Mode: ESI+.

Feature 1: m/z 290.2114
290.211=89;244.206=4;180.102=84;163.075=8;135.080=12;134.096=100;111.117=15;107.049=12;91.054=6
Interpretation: C18H28NO2+; most likely C18H27NO2 as [M+H]+. No structure assigned. RT = 210 s.
Annotated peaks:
- 91.054 = C7H7+
- 107.049 = C7H7O+
- 111.117 = C8H15+
- 134.096 = C9H12N+
- 135.080 = C9H11O+
- 163.075 = C10H11O2+
- 180.102 = C10H14NO2+
- 244.206 = C17H26N+
- 290.211 = precursor

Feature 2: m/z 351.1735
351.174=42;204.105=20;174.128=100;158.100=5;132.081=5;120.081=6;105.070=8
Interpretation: Composition C18H27N2O3S+; not identified further. Likely class: Carboxylic acids and derivatives. RT = 211 s.
Annotated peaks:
- 105.070 = C8H9+
- 120.081 = C8H10N+
- 132.081 = C9H10N+
- 158.100 = C8H16NS+
- 174.128 = C12H16N+
- 204.105 = C9H18NO2S+
- 351.174 = precursor

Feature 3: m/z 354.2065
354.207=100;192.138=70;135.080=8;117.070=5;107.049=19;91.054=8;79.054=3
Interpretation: Composition C22H28NO3+; not identified further. RT = 212 s.
Annotated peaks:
- 79.054 = C6H7+
- 91.054 = C7H7+
- 107.049 = C7H7O+
- 117.070 = C9H9+
- 135.080 = C9H11O+
- 192.138 = C12H18NO+
- 354.207 = precursor

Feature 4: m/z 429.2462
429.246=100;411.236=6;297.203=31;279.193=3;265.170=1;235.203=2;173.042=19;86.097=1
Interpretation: C20H38NaO8+; most likely C20H38O8 as [M+Na]+. No structure assigned. RT = 214 s.
Annotated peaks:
- 173.042 = C5H10NaO5+
- 235.203 = C14H28NaO+
- 279.193 = C15H28NaO3+
- 297.203 = C15H30NaO4+
- 411.236 = C20H36NaO7+
- 429.246 = precursor

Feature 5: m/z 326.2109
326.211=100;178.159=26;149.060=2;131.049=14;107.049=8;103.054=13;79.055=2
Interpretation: Composition C21H28NO2+; not identified further. Likely class: Phenylpropanoic acids. RT = 215 s.
Annotated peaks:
- 79.055 = C6H7+
- 103.054 = C8H7+
- 107.049 = C7H7O+
- 131.049 = C9H7O+
- 149.060 = C9H9O2+
- 178.159 = C12H20N+
- 326.211 = precursor

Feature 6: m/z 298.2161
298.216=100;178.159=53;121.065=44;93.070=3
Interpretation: C20H28NO+; most likely C20H27NO as [M+H]+. No structure assigned. Likely class: Benzene and substituted derivatives. RT = 220 s.
Structure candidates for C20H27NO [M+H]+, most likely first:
- 4-[2-(6-phenylhexylamino)ethyl]phenol, Oc1ccc(CCNCCCCCCc2ccccc2)cc1 (0.48)
- something else (0.52)
Annotated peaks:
- 93.070 = C7H9+
- 121.065 = C8H9O+
- 178.159 = C12H20N+
- 298.216 = precursor

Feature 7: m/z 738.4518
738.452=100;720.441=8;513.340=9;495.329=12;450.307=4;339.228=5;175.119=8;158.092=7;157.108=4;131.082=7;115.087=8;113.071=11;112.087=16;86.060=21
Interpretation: Best formula C40H57F2N7O4 as [M+H]+; not identified further. RT = 224 s.
Annotated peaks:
- 86.060 = C4H8NO+
- 112.087 = C5H10N3+
- 113.071 = C5H9N2O+
- 115.087 = C5H11N2O+
- 131.082 = C5H11N2O2+
- 157.108 = C6H13N4O+
- 158.092 = C6H12N3O2+
- 175.119 = C6H15N4O2+
- 720.441 = C40H56F2N7O3+
- 738.452 = precursor

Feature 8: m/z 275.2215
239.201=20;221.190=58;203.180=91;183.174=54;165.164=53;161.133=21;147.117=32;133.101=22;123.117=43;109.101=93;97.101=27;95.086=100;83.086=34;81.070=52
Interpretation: C15H31O4+; most likely C15H30O4 as [M+H]+. No structure assigned. RT = 224 s.
Annotated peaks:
- 81.070 = C6H9+
- 83.086 = C6H11+
- 95.086 = C7H11+
- 97.101 = C7H13+
- 109.101 = C8H13+
- 123.117 = C9H15+
- 133.101 = C10H13+
- 147.117 = C11H15+
- 161.133 = C12H17+
- 165.164 = C12H21+
- 183.174 = C12H23O+
- 203.180 = C15H23+
- 221.190 = C15H25O+
- 239.201 = C15H27O2+

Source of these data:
Sample origin: Amycolatopsis
Instrument: Q-Exactive
Study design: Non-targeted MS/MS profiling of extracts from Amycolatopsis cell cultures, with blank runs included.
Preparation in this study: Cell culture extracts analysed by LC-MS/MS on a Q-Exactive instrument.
Method: Q-Exactive LC-MS/MS
Material: cell culture extract
Study: Amycolatopsis Extracts
Keywords: Amycolatopsis, LC-MS/MS, extracts
MassIVE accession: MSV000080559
